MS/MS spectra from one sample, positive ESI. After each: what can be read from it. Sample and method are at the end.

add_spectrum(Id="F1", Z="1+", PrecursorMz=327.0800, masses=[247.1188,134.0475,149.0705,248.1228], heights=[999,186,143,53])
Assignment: Unassigned. tR 1.4 min.

add_spectrum(Id="F2", Z="1+", PrecursorMz=316.2232, masses=[86.0966,199.1809,227.1763,288.9981,70.0653], heights=[999,406,113,35,34], label=["C5H12N+","C11H23N2O+","C12H23N2O2+","",""])
Assignment: Likely formula C15H29N3O4 ([M+H]+, ion C15H30N3O4+). Confidence 0.99. tR 1.9 min.
Structure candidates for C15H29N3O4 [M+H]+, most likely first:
  Ile-Ile-Ala, CCC(C)C(N)C(=O)NC(C(=O)NC(C)C(=O)O)C(C)CC 9%
  Leu-Leu-Ala, CC(C)CC(N)C(=O)NC(CC(C)C)C(=O)NC(C)C(=O)O 6%
  Ile-Leu-Ala, CCC(C)C(N)C(=O)NC(CC(C)C)C(=O)NC(C)C(=O)O 6%
  Leu-Ile-Ala, CCC(C)C(NC(=O)C(N)CC(C)C)C(=O)NC(C)C(=O)O 5%
  something else 74%

add_spectrum(Id="F3", Z="1+", PrecursorMz=184.0969, masses=[184.0968,142.0865,138.0915,70.0655,114.0187,96.0807,138.0551,165.0550,139.0751,124.0754], heights=[999,908,553,218,205,112,61,51,36,34], label=["precursor","C7H12NO2+","C8H12NO+","C4H8N+","C4H4NO3+","C6H10N+","C7H8NO2+","","",""])
Assignment: Likely formula C9H13NO3 ([M+H]+, ion C9H14NO3+). Confidence 0.95. tR 1.1 min.

add_spectrum(Id="F4", Z="1+", PrecursorMz=152.0705, masses=[152.0703,111.0441,107.0853,106.0650,124.0756,111.9679,134.0602,79.0546,92.9006,105.0697], heights=[999,171,76,75,70,70,60,52,47,42], label=["precursor","C6H7O2+","","C7H8N+","C7H10NO+","","C8H8NO+","C6H7+","",""])
Assignment: Composition C8H10NO2+; not identified further. Confidence 0.99. tR 1.3 min.

add_spectrum(Id="F5", Z="1+", PrecursorMz=109.1013, masses=[67.0546,109.1012,81.0700,55.0547,79.0543,87.0042,105.0034,69.0701,81.0337,107.0856], heights=[999,954,329,86,78,50,46,39,35,35], label=["C5H7+","precursor","C6H9+","C4H7+","C6H7+","","","","",""])
Assignment: Composition C8H13+; not identified further. May be an in-source fragment. Confidence 1.00. tR 2.7 min.

add_spectrum(Id="F6", Z="1+", PrecursorMz=371.2279, masses=[89.0597,133.0860,177.1120,87.0440], heights=[999,539,104,44], label=["C4H9O2+","C6H13O3+","C8H17O4+","C4H7O2+"])
Assignment: Octaethylene glycol, OCCOCCOCCOCCOCCOCCOCCOCCO; C16H34O9, [M+H]+. No standard was run. Confidence 0.92. tR 2.5 min.
Structure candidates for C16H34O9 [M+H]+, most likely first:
  Octaethylene glycol, OCCOCCOCCOCCOCCOCCOCCOCCO 92%
  something else 8%

add_spectrum(Id="F7", Z="1+", PrecursorMz=183.0652, masses=[183.0653,165.0548,125.0234,142.0865,97.0285,177.9565,155.9747,138.0915,123.0441,138.0548], heights=[999,675,600,202,125,107,99,93,81,50], label=["precursor","C9H9O3+","C6H5O3+","","C5H5O2+","","","","C7H7O2+",""])
Assignment: Likely formula C9H10O4 ([M+H]+, ion C9H11O4+). Confidence 0.94. tR 1.1 min.

add_spectrum(Id="F8", Z="1+", PrecursorMz=501.2084, masses=[176.0708,85.0286,130.0653,71.0495,218.0814,129.0544,70.0656,172.0757,177.0743,147.0652], heights=[999,759,420,419,378,267,263,228,72,69], label=["C10H10NO2+","C4H5O2+","C9H8N+","C4H7O+","C12H12NO3+","C6H9O3+","C4H8N+","C11H10NO+","","C6H11O4+"])
Assignment: Likely formula C22H29NO11 ([M+NH4]+, ion C22H33N2O11+). Class: Nucleoside and nucleotide analogues. Confidence 0.99. tR 2.6 min.
Structure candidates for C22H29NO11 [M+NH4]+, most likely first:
  CC1OC(OCC2OC(n3cc(CC(=O)O)c4ccccc43)C(O)C(O)C2O)C(O)C(O)C1O 17%
  CC1OC(OC2C(O)C(O)C(CO)OC2n2cc(CC(=O)O)c3ccccc32)C(O)C(O)C1O (in silico) 7%
  something else 76%

add_spectrum(Id="F9", Z="1+", PrecursorMz=253.1647, masses=[89.0598,133.0861,195.1238,217.0977,107.0704,59.0497,235.1081,110.0713,70.0653,177.1126], heights=[999,403,260,176,69,63,55,42,40,38], label=["C4H9O2+","C6H13O3+","","","C4H11O3+","C3H7O+","","","",""])
Assignment: Likely formula C11H24O6 ([M+H]+, ion C11H25O6+). Class: Organooxygen compounds. Confidence 0.98. tR 1.8 min.
Structure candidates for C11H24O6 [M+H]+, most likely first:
  CC(CO)OCCOCCOCCOCCO (in silico) 11%
  something else 89%

add_spectrum(Id="F10", Z="1+", PrecursorMz=267.1335, masses=[74.0604,166.0863,120.0809,193.0173,211.0276,267.1347,56.0500,221.1286,257.0332,239.0452], heights=[999,506,377,223,142,110,107,84,80,44], label=["C3H8NO+","C9H12NO2+","C8H10N+ phenylalanine immonium","","","precursor","C3H6N+","C12H17N2O2+","",""])
Assignment: Putatively H-Thr-Phe-OH (C13H18N2O4, [M+H]+): CC(O)C(N)C(=O)NC(Cc1ccccc1)C(=O)O. tR 0.9 min.

add_spectrum(Id="F11", Z="1+", PrecursorMz=137.0598, masses=[137.0598,122.0363,91.0543,114.9707,94.0413,109.0649,119.0491,82.0654,110.0604,56.9653], heights=[999,164,122,63,43,38,35,30,27,26], label=["precursor","C7H6O2+•","C7H7+","","C6H6O+•","C7H9O+","C8H7O+","","",""])
Assignment: Composition C8H9O2+; not identified further. Confidence 1.00. tR 0.9 min.

add_spectrum(Id="F12", Z="1+", PrecursorMz=179.1179, masses=[179.1178,161.1074,174.9847,120.0809,119.0493,161.0599,155.9745,58.0656,162.1114,133.1015], heights=[999,296,240,129,54,44,36,34,29,27], label=["precursor","C10H13N2+","","C8H10N+","C8H7O+","","","C3H8N+","",""])
Assignment: Composition C10H15N2O+; not identified further. Confidence 1.00. tR 1.4 min.

add_spectrum(Id="F13", Z="1+", PrecursorMz=252.0500, masses=[206.0447,252.0502,224.0551,70.0655,160.0398,178.0501,103.0753,127.0864,59.0496,188.0344], heights=[999,773,384,251,249,221,155,143,134,115], label=["C10H8NO4+","precursor","C10H10NO5+","","C9H6NO2+","C9H8NO3+","","","","C10H6NO3+"])
Assignment: Likely formula C11H9NO6 ([M+H]+, ion C11H10NO6+). Confidence 0.89. tR 2.2 min.
Structure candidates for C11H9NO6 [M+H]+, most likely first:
  O=C(O)c1cc(C(=O)O)c2c(n1)C(O)C(O)C=C2 (in silico) 13%
  something else 87%

add_spectrum(Id="F14", Z="1+", PrecursorMz=608.3856, masses=[89.0597,133.0859,177.1120,70.0653,87.0442], heights=[999,608,139,109,105], label=["C4H9O2+","C6H13O3+","C8H17O4+","","C4H7O2+"])
Assignment: Composition C26H58NO14+; not identified further. Confidence 0.99. tR 3.1 min.

add_spectrum(Id="F15", Z="1+", PrecursorMz=443.1176, masses=[299.0870,216.0982,70.0290,345.1404,198.0873,70.0654,87.0554,105.0660,181.0607,328.1136], heights=[999,932,860,781,691,618,604,435,426,391], label=["C12H15N2O7+","C8H14N3O4+","C3H4NO+","C13H21N4O7+","C8H12N3O3+","C4H8N+","C3H7N2O+","C3H9N2O2+","C8H9N2O3+",""])
Assignment: Likely formula C13H23N4O11P ([M+H]+, ion C13H24N4O11P+). Confidence 0.98. tR 2.4 min.
Structure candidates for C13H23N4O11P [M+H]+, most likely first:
  NC(=O)CCC(NC(=O)C(N)COP(=O)(O)O)C(=O)NC(CCC(=O)O)C(=O)O (in silico) 22%
  something else 78%

add_spectrum(Id="F16", Z="1+", PrecursorMz=360.2383, masses=[102.0913,360.2383,146.1176,159.0651,123.1168,62.0604,81.0701,84.0809,106.0862,70.0653], heights=[999,839,707,350,305,142,108,88,49,42], label=["C5H12NO+","precursor","C7H16NO2+","C7H11O4+","C9H15+","C2H8NO+","C6H9+","C5H10N+","C4H12NO2+","C4H8N+"])
Assignment: Likely formula C18H33NO6 ([M+H]+, ion C18H34NO6+). Confidence 0.98. tR 2.5 min.
Structure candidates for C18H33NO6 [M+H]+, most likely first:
  COC(=O)CCC(=O)OC1CC(C)(C)N(OCC(C)(C)O)C(C)(C)C1 4%
  CC(C)(O)CON1C(C)(C)CC(OC(=O)CCCC(=O)O)CC1(C)C 3%
  CC1(C)CC(O)CC(C)(C)N1CCOCCOC(=O)CCCC(=O)O (in silico) 3%
  something else 90%

add_spectrum(Id="F17", Z="1+", PrecursorMz=311.2061, masses=[89.0597,133.0860,59.0496,103.0753,147.1014,87.0442,90.0631], heights=[999,373,338,197,141,59,30], label=["C4H9O2+","C6H13O3+","C3H7O+","C5H11O2+","C7H15O3+","C4H7O2+",""])
Assignment: Likely formula C14H30O7 ([M+H]+, ion C14H31O7+). Confidence 0.99. tR 2.7 min.
Structure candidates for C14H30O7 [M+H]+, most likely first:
  CC(O)COC(C)COCCOCCOCCOCCO (in silico) 8%
  CC(CO)OCC(C)OCCOCCOCCOCCO (in silico) 7%
  CC(O)COCCOCCOCCOCCOCC(C)O (in silico) 3%
  something else 82%

add_spectrum(Id="F18", Z="1+", PrecursorMz=153.1023, masses=[153.1024,135.0917,123.0917,125.0597,136.0950,111.0438,110.0837], heights=[999,593,319,47,32,26,26], label=["precursor","C8H11N2+","C7H11N2+","","","",""])
Assignment: Composition C8H13N2O+; not identified further. Confidence 0.98. tR 1.1 min.
Structure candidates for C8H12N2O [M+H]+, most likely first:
  2-(3,6-dimethylpyrazin-2-yl)ethanol, Cc1cnc(C)c(CCO)n1 12%
  Cc1cnc(CCO)c(C)n1 (in silico) 4%
  something else 84%

add_spectrum(Id="F19", Z="1+", PrecursorMz=271.0927, masses=[229.0820,139.0867,183.0764,70.0655,271.0916,142.0500,230.0847], heights=[999,468,389,140,76,37,34], label=["C9H13N2O5+","C7H11N2O+","C8H11N2O3+","C4H8N+","precursor","",""])
Assignment: Likely formula C11H14N2O6 ([M+H]+, ion C11H15N2O6+). Confidence 0.87. tR 1.4 min.

add_spectrum(Id="F20", Z="1+", PrecursorMz=138.0550, masses=[124.0393,96.0444,138.0549,114.9707,115.9701,125.0427], heights=[999,688,368,65,36,30], label=["C6H6NO2+","C5H6NO+","precursor","","",""])
Assignment: Composition C7H8NO2+; not identified further. Class: Pyridines and derivatives. Confidence 1.00. tR 1.5 min.

add_spectrum(Id="F21", Z="1+", PrecursorMz=330.2278, masses=[116.1071,330.2274,123.1167,76.0762,81.0704,115.0389,84.0809], heights=[999,420,186,109,46,36,31], label=["C6H14NO+","precursor","C9H15+","C3H10NO+","C6H9+","",""])
Assignment: Likely formula C17H31NO5 ([M+H]+, ion C17H32NO5+). Confidence 0.96. tR 2.6 min.
Structure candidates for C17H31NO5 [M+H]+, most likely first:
  COCCN1C(C)(C)CC(OC(=O)CCCC(=O)O)CC1(C)C (in silico) 9%
  COCCN1C(C)(C)CC(OC(=O)CCC(=O)OC)CC1(C)C (in silico) 6%
  something else 85%

add_spectrum(Id="F22", Z="1+", PrecursorMz=520.3328, masses=[89.0598,133.0860,70.0654,177.1122,87.0441,503.3072,126.0551], heights=[999,626,205,133,86,52,31], label=["C4H9O2+","C6H13O3+","","C8H17O4+","C4H7O2+","C22H47O12+",""])
Assignment: Composition C22H50NO12+; not identified further. Class: Organooxygen compounds. Confidence 0.98. tR 2.9 min.

add_spectrum(Id="F23", Z="1+", PrecursorMz=195.1128, masses=[195.1132,135.0441,177.1023,149.1074,147.0918,135.0915,150.0550,136.0472,138.0661,58.0656], heights=[999,368,346,284,253,184,137,113,109,108], label=["precursor","C8H7O2+","C10H13N2O+","C9H13N2+","C9H11N2+","C8H11N2+","C8H8NO2+","","","C3H8N+"])
Assignment: Likely formula C10H14N2O2 ([M+H]+, ion C10H15N2O2+). Confidence 0.74. tR 2.1 min.

add_spectrum(Id="F24", Z="1+", PrecursorMz=197.0806, masses=[125.0236,197.0803,165.1024,179.0705,123.0440,174.9850,109.0761,57.0341,97.0286,179.1191], heights=[999,801,455,278,268,262,119,118,103,88], label=["C6H5O3+","precursor","","C10H11O3+","C7H7O2+","","","C3H5O+","C5H5O2+",""])
Assignment: Composition C10H13O4+; not identified further. Confidence 1.00. tR 1.1 min.

add_spectrum(Id="F25", Z="1+", PrecursorMz=643.3451, masses=[70.0655,136.0758,229.1548,233.1284,261.1229,155.0819,480.2816,383.2283,98.0601,286.1759], heights=[999,531,272,268,156,130,124,98,88,63], label=["C4H8N+","C8H10NO+","C11H21N2O3+","C13H17N2O2+","C14H17N2O3+","C7H11N2O2+","C23H38N5O6+","C18H31N4O5+","C5H8NO+","C13H24N3O4+"])
Assignment: Likely formula C32H46N6O8 ([M+H]+, ion C32H47N6O8+). Class: Polypeptides. Confidence 1.00. tR 2.9 min.
Structure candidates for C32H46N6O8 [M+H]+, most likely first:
  CCC(C)C(NC(=O)C1CCCN1C(=O)CNC(=O)C1CCCN1C(=O)C1CCCN1C(=O)C(N)Cc1ccc(O)cc1)C(=O)O (in silico) 9%
  CC(C)CC(NC(=O)C1CCCN1C(=O)CNC(=O)C1CCCN1C(=O)C1CCCN1C(=O)C(N)Cc1ccc(O)cc1)C(=O)O (in silico) 7%
  something else 84%

add_spectrum(Id="F26", Z="1+", PrecursorMz=181.0972, masses=[181.0973,163.0866,135.0916,176.9809,136.0996,122.0838,139.0863,154.0503,164.0906], heights=[999,410,296,56,45,13,13,13,12], label=["precursor","C9H11N2O+","C8H11N2+","","C8H12N2+•","","","",""])
Assignment: Composition C9H13N2O2+; not identified further. Confidence 1.00. tR 2.1 min.

add_spectrum(Id="F27", Z="1+", PrecursorMz=627.3350, masses=[70.0654,86.0967,185.0925,167.0821,84.0444,280.1647,157.0972,101.0710,298.1752,98.0603], heights=[999,270,233,183,149,139,61,49,43,38], label=["C4H8N+","C5H12N+","C8H13N2O3+","C8H11N2O2+","C4H6NO+","","C7H13N2O2+","C4H9N2O+","",""])
Assignment: Composition C28H47N6O10+; not identified further. Class: Carboxylic acids and derivatives. Confidence 0.97. tR 2.8 min.

add_spectrum(Id="F28", Z="1+", PrecursorMz=229.0818, masses=[139.0866,183.0764,110.0714,229.0826,111.0917,142.0500,96.0805,70.0655,218.9290,88.0393], heights=[999,337,223,151,75,49,44,43,40,38], label=["C7H11N2O+","C8H11N2O3+","","precursor","C6H11N2+","C6H8NO3+","C6H10N+","C4H8N+","",""])
Assignment: Composition C9H13N2O5+; not identified further. Confidence 1.00. tR 1.4 min.

add_spectrum(Id="F29", Z="1+", PrecursorMz=279.1702, masses=[86.0965,120.0808,204.0439,70.0654,166.0860,124.0869,156.0116,171.1258,108.0442,279.1696], heights=[999,679,180,115,98,94,74,59,53,47], label=["C5H12N+","C8H10N+","","C4H8N+","C9H12NO2+","","","","","precursor"])
Assignment: Formula C15H22N2O3, ion [M+H]+. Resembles H-Leu-Phe-OH (CC(C)CC(N)C(=O)NC(Cc1ccccc1)C(=O)O) but not peak for peak; possibly an isomer. tR 2.7 min.

add_spectrum(Id="F30", Z="1+", PrecursorMz=267.1800, masses=[89.0598,59.0496,103.0754,133.0859,147.1015,87.0442], heights=[999,466,209,185,95,39], label=["C4H9O2+","C3H7O+","C5H11O2+","C6H13O3+","C7H15O3+",""])
Assignment: Composition C12H27O6+; not identified further. Confidence 1.00. tR 2.4 min.

add_spectrum(Id="F31", Z="1+", PrecursorMz=209.0808, masses=[149.0595,121.0647,209.0799,177.0547,106.0414,93.0333,186.9650,125.0598,153.0903,181.0858], heights=[999,541,412,357,274,231,128,110,100,99], label=["C9H9O2+","C8H9O+","precursor","C10H9O3+","C7H6O+•","C6H5O+","","C7H9O2+","C9H13O2+","C10H13O3+"])
Assignment: Composition C11H13O4+; not identified further. Confidence 1.00. tR 2.9 min.

add_spectrum(Id="F32", Z="1+", PrecursorMz=358.2440, masses=[89.0597,133.0860,70.0655,177.1129,341.2175,104.0094], heights=[999,626,160,63,55,39], label=["C4H9O2+","C6H13O3+","","C8H17O4+","C15H33O8+",""])
Assignment: Likely formula C15H32O8 ([M+NH4]+, ion C15H36NO8+). Confidence 0.98. tR 2.6 min.
Structure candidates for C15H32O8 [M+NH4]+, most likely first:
  COCCOCCOCCOCCOCCOCCOCCO 30%
  OCCCOCCOCCOCCOCCOCCOCCO 19%
  CC(O)COCCOCCOCCOCCOCCOCCO 17%
  CC(CO)OCCOCCOCCOCCOCCOCCO (in silico) 3%
  something else 31%

add_spectrum(Id="F33", Z="1+", PrecursorMz=325.2219, masses=[89.0598,59.0496,103.0754,147.1017,133.0858,87.0444,70.0655,101.0598,117.0909], heights=[999,794,480,250,174,48,43,32,30], label=["C4H9O2+","C3H7O+","C5H11O2+","C7H15O3+","C6H13O3+","C4H7O2+","","",""])
Assignment: Likely formula C15H32O7 ([M+H]+, ion C15H33O7+). Confidence 0.99. tR 2.9 min.
Structure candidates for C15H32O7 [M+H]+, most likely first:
  OCCCOCCCOCCCOCCOCCOCCO (in silico) 6%
  CCOCCOCCOCCOCCOCCOCCOC 5%
  COCCOCCCOCCOCCOCCOCCOC (in silico) 3%
  something else 86%

add_spectrum(Id="F34", Z="1+", PrecursorMz=191.0340, masses=[191.0337,178.0264,91.0544,117.0332,93.0335,79.0543,65.0389,135.0440,107.0495,111.0438], heights=[999,200,170,101,98,95,84,80,63,46], label=["precursor","C9H6O4+•","C7H7+","C8H5O+","C6H5O+","","","C8H7O2+","C7H7O+",""])
Assignment: Likely formula C10H6O4 ([M+H]+, ion C10H7O4+). Confidence 0.80. tR 1.0 min.

add_spectrum(Id="F35", Z="1+", PrecursorMz=258.0974, masses=[100.0757,126.0915,101.0598,150.0915,196.0969,194.0810,258.0976,168.1018,178.0859,55.0548], heights=[999,890,558,503,443,258,231,211,194,191], label=["C5H10NO+","C7H12NO+","C5H9O2+","C9H12NO+","C10H14NO3+","C10H12NO3+","precursor","C9H14NO2+","C10H12NO2+","C4H7+"])
Assignment: Composition C11H16NO6+; not identified further. Confidence 0.98. tR 2.7 min.

add_spectrum(Id="F36", Z="1+", PrecursorMz=564.3593, masses=[89.0598,133.0859,177.1127,70.0654,87.0441], heights=[999,488,150,114,99], label=["C4H9O2+","C6H13O3+","C8H17O4+","","C4H7O2+"])
Assignment: Composition C24H54NO13+; not identified further. Confidence 1.00. tR 3.0 min.

add_spectrum(Id="F37", Z="1+", PrecursorMz=272.1853, masses=[58.0656,272.1853,123.1168,140.1433,81.0699,84.0809,70.0654,115.0389], heights=[999,985,315,110,109,67,65,53], label=["C3H8N+","precursor","C9H15+","C9H18N+","C6H9+","C5H10N+","C4H8N+","C5H7O3+"])
Assignment: Composition C14H26NO4+; not identified further. Confidence 1.00. tR 2.2 min.

add_spectrum(Id="F38", Z="1+", PrecursorMz=446.2397, masses=[70.0655,446.2399,349.1866,126.0552,195.1131,252.1344,98.0602,155.0815,167.1184,224.1395], heights=[999,806,586,488,383,362,300,254,227,205], label=["C4H8N+","precursor","C17H25N4O4+","C6H8NO2+","C10H15N2O2+","C12H18N3O3+","C5H8NO+","C7H11N2O2+","C9H15N2O+","C11H18N3O2+"])
Assignment: Likely formula C22H31N5O5 ([M+H]+, ion C22H32N5O5+). Confidence 0.99. tR 1.2 min.
Structure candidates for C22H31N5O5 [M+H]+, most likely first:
  O=C1NCC(=O)N2CCCC2C(=O)N2CCCC2C(=O)N2CCCC2C(=O)N2CCCC12 (in silico) 20%
  something else 80%

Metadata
Source: Homo sapiens
MS platform: Q Exactive
Preparation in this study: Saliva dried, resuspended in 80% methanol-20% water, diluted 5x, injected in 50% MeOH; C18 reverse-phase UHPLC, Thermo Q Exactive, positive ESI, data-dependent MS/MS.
Extract: 80% methanol
Time: 19:00 h
Material: saliva
Project: SEED - Saliva Dataset
